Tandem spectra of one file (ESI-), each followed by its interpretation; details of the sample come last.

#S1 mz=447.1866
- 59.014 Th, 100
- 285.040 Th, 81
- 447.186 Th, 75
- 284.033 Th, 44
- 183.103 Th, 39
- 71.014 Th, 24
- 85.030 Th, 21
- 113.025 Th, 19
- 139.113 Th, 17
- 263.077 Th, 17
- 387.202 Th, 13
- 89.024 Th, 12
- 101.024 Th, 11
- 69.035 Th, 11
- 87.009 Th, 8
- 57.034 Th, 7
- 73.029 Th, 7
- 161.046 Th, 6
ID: The ion is C20H31O11-. Estimated probability 0.94. Energy setting: 27.5.
Annotated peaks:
57.034: C3H5O-
59.014: C2H3O2-
69.035: C4H5O-
71.014: C3H3O2-
73.029: C3H5O2-
85.030: C4H5O2-
87.009: C3H3O3-
89.024: C3H5O3-
101.024: C4H5O3-
113.025: C5H5O3-
139.113: C9H15O-
161.046: C6H9O5-
183.103: C10H15O3-
263.077: C10H15O8-
447.186: C20H31O11- precursor

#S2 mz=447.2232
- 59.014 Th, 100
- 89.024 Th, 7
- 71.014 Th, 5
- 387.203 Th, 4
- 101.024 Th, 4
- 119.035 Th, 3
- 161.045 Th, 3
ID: The ion is C21H35O10-. Estimated probability 1.00. Energy setting: 27.5.
Annotated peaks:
59.014: C2H3O2-
71.014: C3H3O2-
89.024: C3H5O3-
387.203: C19H31O8- loss of C2H4O2

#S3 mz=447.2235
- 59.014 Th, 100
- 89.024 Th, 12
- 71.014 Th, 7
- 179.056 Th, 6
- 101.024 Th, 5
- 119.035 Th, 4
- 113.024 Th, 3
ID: The ion is C21H35O10-. Class: Prenol lipids. Estimated probability 1.00. Energy setting: 27.5.
Annotated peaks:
59.014: C2H3O2-
71.014: C3H3O2-
89.024: C3H5O3-
101.024: C4H5O3-
119.035: C4H7O4-
179.056: C6H11O6-

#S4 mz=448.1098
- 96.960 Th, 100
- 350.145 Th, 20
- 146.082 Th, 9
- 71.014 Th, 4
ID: No annotation. Energy setting: 27.5.

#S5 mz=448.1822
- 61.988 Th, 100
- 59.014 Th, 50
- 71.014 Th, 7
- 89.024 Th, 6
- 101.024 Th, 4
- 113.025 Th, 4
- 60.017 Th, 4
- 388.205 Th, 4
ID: Formula only (level 4): ion C19H30NO11-; adduct uncertain. Energy setting: 27.5.
Annotated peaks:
59.014: C2H3O2-
71.014: C3H3O2-
89.024: C3H5O3-
101.024: C4H5O3-

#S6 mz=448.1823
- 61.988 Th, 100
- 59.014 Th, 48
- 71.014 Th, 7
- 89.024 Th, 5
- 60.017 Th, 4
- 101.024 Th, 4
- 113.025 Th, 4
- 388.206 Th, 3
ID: Precursor ion composition C19H30NO11-; no structure assigned. Energy setting: 27.5.
Annotated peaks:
59.014: C2H3O2-
71.014: C3H3O2-
89.024: C3H5O3-

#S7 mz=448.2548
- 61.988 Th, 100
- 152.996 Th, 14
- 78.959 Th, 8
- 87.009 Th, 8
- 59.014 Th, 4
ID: No confident match or formula. Energy setting: 27.5.

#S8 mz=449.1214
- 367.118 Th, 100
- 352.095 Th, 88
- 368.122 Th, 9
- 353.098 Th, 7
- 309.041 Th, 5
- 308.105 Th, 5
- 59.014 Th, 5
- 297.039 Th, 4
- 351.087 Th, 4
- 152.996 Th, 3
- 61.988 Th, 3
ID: No confident match or formula. Energy setting: 27.5.

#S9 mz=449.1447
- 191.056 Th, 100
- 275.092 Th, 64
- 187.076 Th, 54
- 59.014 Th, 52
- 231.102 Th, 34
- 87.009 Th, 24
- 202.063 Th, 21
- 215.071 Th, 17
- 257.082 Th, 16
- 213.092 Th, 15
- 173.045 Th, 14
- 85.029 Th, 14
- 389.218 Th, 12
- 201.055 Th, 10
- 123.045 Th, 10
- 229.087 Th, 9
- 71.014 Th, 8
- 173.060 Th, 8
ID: C22H25O10-; most likely C22H26O10 as [M-H]-. No structure assigned. Class: Organooxygen compounds. Estimated probability 0.97. Energy setting: 27.5.
Annotated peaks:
59.014: C2H3O2-
71.014: C3H3O2-
85.029: C4H5O2-
87.009: C3H3O3-
123.045: C7H7O2-
173.045: C7H9O5-
173.060: C11H9O2-
187.076: C12H11O2-
191.056: C7H11O6-
201.055: C12H9O3-
202.063: C12H10O3-•
213.092: C14H13O2-
215.071: C13H11O3-
229.087: C14H13O3-
231.102: C14H15O3-
257.082: C15H13O4-
275.092: C15H15O5-

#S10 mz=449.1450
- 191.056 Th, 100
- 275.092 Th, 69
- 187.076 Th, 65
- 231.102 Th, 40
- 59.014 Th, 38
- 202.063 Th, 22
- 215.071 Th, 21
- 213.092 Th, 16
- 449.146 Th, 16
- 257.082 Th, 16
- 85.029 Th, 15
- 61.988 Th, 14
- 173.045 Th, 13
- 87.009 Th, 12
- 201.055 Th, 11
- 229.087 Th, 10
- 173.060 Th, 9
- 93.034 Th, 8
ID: The ion is C22H25O10-. Estimated probability 0.99. Energy setting: 27.5.
Annotated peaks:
59.014: C2H3O2-
85.029: C4H5O2-
87.009: C3H3O3-
93.034: C6H5O-
173.045: C7H9O5-
173.060: C11H9O2-
187.076: C12H11O2-
191.056: C7H11O6-
201.055: C12H9O3-
202.063: C12H10O3-•
213.092: C14H13O2-
215.071: C13H11O3-
229.087: C14H13O3-
231.102: C14H15O3-
257.082: C15H13O4-
275.092: C15H15O5-
449.146: C22H25O10- precursor

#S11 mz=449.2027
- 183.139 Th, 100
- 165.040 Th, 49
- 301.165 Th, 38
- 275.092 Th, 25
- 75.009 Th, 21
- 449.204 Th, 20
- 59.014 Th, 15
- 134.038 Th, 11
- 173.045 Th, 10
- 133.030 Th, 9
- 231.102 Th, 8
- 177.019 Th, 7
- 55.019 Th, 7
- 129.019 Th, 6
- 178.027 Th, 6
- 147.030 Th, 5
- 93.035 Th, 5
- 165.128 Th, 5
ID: The ion is C20H33O11-. Estimated probability 0.98. Energy setting: 27.5.
Annotated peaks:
55.019: C3H3O-
59.014: C2H3O2-
75.009: C2H3O3-
93.035: C6H5O-
129.019: C5H5O4-
133.030: C8H5O2-
134.038: C8H6O2-•
147.030: C5H7O5-
165.040: C5H9O6-
165.128: C11H17O-
173.045: C7H9O5-
177.019: C9H5O4-
183.139: C11H19O2-
231.102: C14H15O3-
301.165: C15H25O6-
449.204: C20H33O11- precursor

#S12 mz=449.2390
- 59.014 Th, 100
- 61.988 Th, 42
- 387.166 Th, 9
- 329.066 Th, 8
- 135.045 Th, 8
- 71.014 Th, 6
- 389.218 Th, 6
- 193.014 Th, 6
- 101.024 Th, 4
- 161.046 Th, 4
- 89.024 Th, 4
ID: The ion is C21H37O10-. Estimated probability 1.00. Energy setting: 27.5.
Annotated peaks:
59.014: C2H3O2-
71.014: C3H3O2-
135.045: C8H7O2-
193.014: C9H5O5-
387.166: C18H27O9- loss of C3H10O
389.218: C19H33O8- loss of C2H4O2

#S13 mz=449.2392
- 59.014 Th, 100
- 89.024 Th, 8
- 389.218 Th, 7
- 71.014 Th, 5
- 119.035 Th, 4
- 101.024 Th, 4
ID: The ion is C21H37O10-. Estimated probability 1.00. Energy setting: 27.5.
Possible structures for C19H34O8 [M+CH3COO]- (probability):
7-Megastigmene-3,6,9-triol 9-glucoside, CC(C=CC1(O)C(C)CC(O)CC1(C)C)OC1OC(CO)C(O)C(O)C1O (0.09)
Rehmaionoside B, CC(O)C=CC1(O)C(C)(C)CCCC1(C)OC1OC(CO)C(O)C(O)C1O (0.04)
something else (0.87)
Annotated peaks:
59.014: C2H3O2-
71.014: C3H3O2-
89.024: C3H5O3-
389.218: C19H33O8- loss of C2H4O2

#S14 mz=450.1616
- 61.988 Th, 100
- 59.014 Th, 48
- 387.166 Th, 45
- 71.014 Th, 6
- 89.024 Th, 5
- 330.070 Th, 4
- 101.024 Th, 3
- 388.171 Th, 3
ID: The ion is best explained as C18H28NO12-. Energy setting: 27.5.
Annotated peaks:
59.014: C2H3O2-
71.014: C3H3O2-
89.024: C3H5O3-

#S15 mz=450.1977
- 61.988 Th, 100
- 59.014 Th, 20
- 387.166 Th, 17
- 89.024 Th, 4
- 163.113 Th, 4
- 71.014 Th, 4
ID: Level 4: C19H32NO11-. Energy setting: 27.5.
Annotated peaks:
59.014: C2H3O2-
89.024: C3H5O3-
163.113: C11H15O-
387.166: C18H27O9- loss of CH5NO2

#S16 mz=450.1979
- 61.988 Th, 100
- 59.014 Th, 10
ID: Level 4: C19H32NO11-. Energy setting: 27.5.
Annotated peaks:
59.014: C2H3O2-

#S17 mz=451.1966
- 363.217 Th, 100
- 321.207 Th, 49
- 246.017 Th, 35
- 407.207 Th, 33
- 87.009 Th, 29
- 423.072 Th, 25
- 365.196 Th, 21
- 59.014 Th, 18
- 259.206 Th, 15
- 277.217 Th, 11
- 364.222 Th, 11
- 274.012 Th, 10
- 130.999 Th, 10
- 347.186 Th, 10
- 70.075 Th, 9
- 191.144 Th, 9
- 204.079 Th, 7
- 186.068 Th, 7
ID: C23H31O9-; most likely C23H32O9 as [M-H]-. No structure assigned. Class: Prenol lipids. Estimated probability 0.93. Energy setting: 27.5.
Annotated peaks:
59.014: C2H3O2-
87.009: C3H3O3-
130.999: C4H3O5-
191.144: C13H19O-
321.207: C19H29O4-
347.186: C20H27O5-
363.217: C21H31O5- loss of C2O4
407.207: C22H31O7- loss of CO2

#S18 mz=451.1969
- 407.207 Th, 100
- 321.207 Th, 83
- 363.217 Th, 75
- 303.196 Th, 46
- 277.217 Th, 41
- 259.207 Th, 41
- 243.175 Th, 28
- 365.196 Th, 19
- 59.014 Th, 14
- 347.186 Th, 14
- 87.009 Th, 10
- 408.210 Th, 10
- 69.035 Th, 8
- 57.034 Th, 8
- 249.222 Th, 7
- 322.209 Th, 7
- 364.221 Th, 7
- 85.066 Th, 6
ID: C23H31O9-; most likely C23H32O9 as [M-H]-. No structure assigned. Class: Prenol lipids. Estimated probability 0.96. Energy setting: 27.5.
Annotated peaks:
57.034: C3H5O-
59.014: C2H3O2-
69.035: C4H5O-
85.066: C5H9O-
87.009: C3H3O3-
243.175: C17H23O-
259.207: C18H27O-
303.196: C19H27O3-
321.207: C19H29O4-
347.186: C20H27O5-
363.217: C21H31O5- loss of C2O4
407.207: C22H31O7- loss of CO2

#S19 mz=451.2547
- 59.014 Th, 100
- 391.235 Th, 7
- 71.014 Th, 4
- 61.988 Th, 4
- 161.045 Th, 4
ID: The ion is C21H39O10-. Estimated probability 0.99. Energy setting: 27.5.
Annotated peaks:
59.014: C2H3O2-
71.014: C3H3O2-
391.235: C19H35O8- loss of C2H4O2

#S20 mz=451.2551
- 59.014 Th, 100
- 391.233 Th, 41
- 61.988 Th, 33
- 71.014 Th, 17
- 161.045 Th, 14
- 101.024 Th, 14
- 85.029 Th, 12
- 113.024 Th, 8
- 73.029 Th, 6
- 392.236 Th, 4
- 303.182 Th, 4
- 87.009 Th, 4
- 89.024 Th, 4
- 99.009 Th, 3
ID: The ion is C21H39O10-. Estimated probability 0.99. Energy setting: 27.5.
Annotated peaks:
59.014: C2H3O2-
71.014: C3H3O2-
73.029: C3H5O2-
85.029: C4H5O2-
101.024: C4H5O3-
113.024: C5H5O3-
161.045: C6H9O5-
391.233: C19H35O8- loss of C2H4O2

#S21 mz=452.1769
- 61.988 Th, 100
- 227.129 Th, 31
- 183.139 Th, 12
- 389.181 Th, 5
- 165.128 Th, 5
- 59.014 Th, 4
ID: Precursor ion composition C18H30NO12-; no structure assigned. Energy setting: 27.5.
Annotated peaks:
165.128: C11H17O-
183.139: C11H19O2-
227.129: C12H19O4-

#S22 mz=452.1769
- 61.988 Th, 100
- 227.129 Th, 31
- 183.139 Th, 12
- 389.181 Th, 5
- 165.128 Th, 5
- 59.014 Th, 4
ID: Formula only (level 4): ion C18H30NO12-; adduct uncertain. Energy setting: 27.5.
Annotated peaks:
165.128: C11H17O-
183.139: C11H19O2-
227.129: C12H19O4-

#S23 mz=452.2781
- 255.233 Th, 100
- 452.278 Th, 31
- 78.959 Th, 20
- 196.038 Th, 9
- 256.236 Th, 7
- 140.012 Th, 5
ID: lysophosphatidylethanolamine; LPE 16:0; C21H44NO7P; [M-H]-. Energy setting: 27.5.
Annotated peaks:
78.959: O3P-
140.012: C2H7NO4P-
196.038: C5H11NO5P-
255.233: C16H31O2-
452.278: C21H43NO7P- precursor

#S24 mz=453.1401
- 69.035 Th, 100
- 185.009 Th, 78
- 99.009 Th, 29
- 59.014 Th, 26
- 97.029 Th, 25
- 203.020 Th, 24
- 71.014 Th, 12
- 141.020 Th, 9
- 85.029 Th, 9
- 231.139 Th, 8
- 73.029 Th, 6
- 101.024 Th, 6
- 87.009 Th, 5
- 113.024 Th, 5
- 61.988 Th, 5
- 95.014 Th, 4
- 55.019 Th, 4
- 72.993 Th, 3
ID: C21H25O11-; most likely C21H26O11 as [M-H]-. No structure assigned. Estimated probability 0.93. Energy setting: 27.5.
Annotated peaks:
59.014: C2H3O2-
69.035: C4H5O-
71.014: C3H3O2-
73.029: C3H5O2-
85.029: C4H5O2-
87.009: C3H3O3-
95.014: C5H3O2-
97.029: C5H5O2-
99.009: C4H3O3-
101.024: C4H5O3-
113.024: C5H5O3-
141.020: C6H5O4-
185.009: C7H5O6-
203.020: C7H7O7-
231.139: C15H19O2-

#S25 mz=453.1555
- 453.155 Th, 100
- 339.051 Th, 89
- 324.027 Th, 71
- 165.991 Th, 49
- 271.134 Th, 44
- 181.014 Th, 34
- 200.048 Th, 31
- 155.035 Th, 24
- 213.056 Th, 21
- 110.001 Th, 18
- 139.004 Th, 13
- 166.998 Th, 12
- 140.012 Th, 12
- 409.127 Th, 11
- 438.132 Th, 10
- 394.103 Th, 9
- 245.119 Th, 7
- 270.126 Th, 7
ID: Ion formula probably C25H25O8-. Estimated probability 0.73. Energy setting: 27.5.
Annotated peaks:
140.012: C6H4O4-•
155.035: C7H7O4-
181.014: C8H5O5-
200.048: C12H8O3-•
213.056: C13H9O3-
245.119: C15H17O3-
271.134: C17H19O3-
339.051: C18H11O7-
438.132: C24H22O8-•
453.155: C25H25O8- precursor

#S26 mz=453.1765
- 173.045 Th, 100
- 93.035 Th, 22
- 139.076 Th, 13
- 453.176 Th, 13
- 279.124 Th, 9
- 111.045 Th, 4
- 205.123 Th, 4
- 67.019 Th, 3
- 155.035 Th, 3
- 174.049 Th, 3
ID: C22H29O10-; most likely C22H30O10 as [M-H]-. No structure assigned. Class: Organooxygen compounds. Estimated probability 0.99. Energy setting: 27.5.
Annotated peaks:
93.035: C6H5O-
111.045: C6H7O2-
139.076: C8H11O2-
173.045: C7H9O5-
205.123: C13H17O2-
279.124: C15H19O5-
453.176: C22H29O10- precursor

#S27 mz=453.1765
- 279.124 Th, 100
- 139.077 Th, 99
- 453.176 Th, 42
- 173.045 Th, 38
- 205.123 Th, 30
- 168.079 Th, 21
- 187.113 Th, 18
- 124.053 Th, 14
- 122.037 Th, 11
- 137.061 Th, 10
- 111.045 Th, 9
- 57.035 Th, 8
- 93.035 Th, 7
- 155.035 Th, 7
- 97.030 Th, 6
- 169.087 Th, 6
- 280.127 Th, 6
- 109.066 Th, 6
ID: The ion is C22H29O10-. Estimated probability 0.97. Energy setting: 27.5.
Annotated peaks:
57.035: C3H5O-
93.035: C6H5O-
97.030: C5H5O2-
109.066: C7H9O-
111.045: C6H7O2-
122.037: C7H6O2-•
124.053: C7H8O2-•
137.061: C8H9O2-
139.077: C8H11O2-
155.035: C7H7O4-
168.079: C9H12O3-•
169.087: C9H13O3-
173.045: C7H9O5-
187.113: C13H15O-
205.123: C13H17O2-
279.124: C15H19O5-
453.176: C22H29O10- precursor

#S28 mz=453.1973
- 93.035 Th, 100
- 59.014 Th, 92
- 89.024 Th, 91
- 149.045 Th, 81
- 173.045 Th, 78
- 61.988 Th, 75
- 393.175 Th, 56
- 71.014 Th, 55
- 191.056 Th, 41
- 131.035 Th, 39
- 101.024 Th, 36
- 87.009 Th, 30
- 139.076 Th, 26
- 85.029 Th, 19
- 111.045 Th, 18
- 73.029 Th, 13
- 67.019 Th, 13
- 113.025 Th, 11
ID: The ion is C19H33O12-. Estimated probability 1.00. Energy setting: 27.5.
Annotated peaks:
59.014: C2H3O2-
67.019: C4H3O-
71.014: C3H3O2-
73.029: C3H5O2-
85.029: C4H5O2-
87.009: C3H3O3-
89.024: C3H5O3-
93.035: C6H5O-
101.024: C4H5O3-
111.045: C6H7O2-
113.025: C5H5O3-
131.035: C5H7O4-
139.076: C8H11O2-
149.045: C5H9O5-
173.045: C7H9O5-
191.056: C7H11O6-

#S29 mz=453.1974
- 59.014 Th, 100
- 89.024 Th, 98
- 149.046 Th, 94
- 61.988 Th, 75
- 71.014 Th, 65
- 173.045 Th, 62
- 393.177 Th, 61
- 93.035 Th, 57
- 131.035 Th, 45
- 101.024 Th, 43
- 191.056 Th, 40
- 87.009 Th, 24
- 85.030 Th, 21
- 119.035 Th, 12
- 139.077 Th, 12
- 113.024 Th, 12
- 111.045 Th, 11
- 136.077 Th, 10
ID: The ion is C19H33O12-. Class: Fatty Acyls. Estimated probability 1.00. Energy setting: 27.5.
Annotated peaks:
59.014: C2H3O2-
71.014: C3H3O2-
85.030: C4H5O2-
87.009: C3H3O3-
89.024: C3H5O3-
93.035: C6H5O-
101.024: C4H5O3-
111.045: C6H7O2-
113.024: C5H5O3-
119.035: C4H7O4-
131.035: C5H7O4-
139.077: C8H11O2-
149.046: C5H9O5-
173.045: C7H9O5-
191.056: C7H11O6-
393.177: C17H29O10- loss of C2H4O2
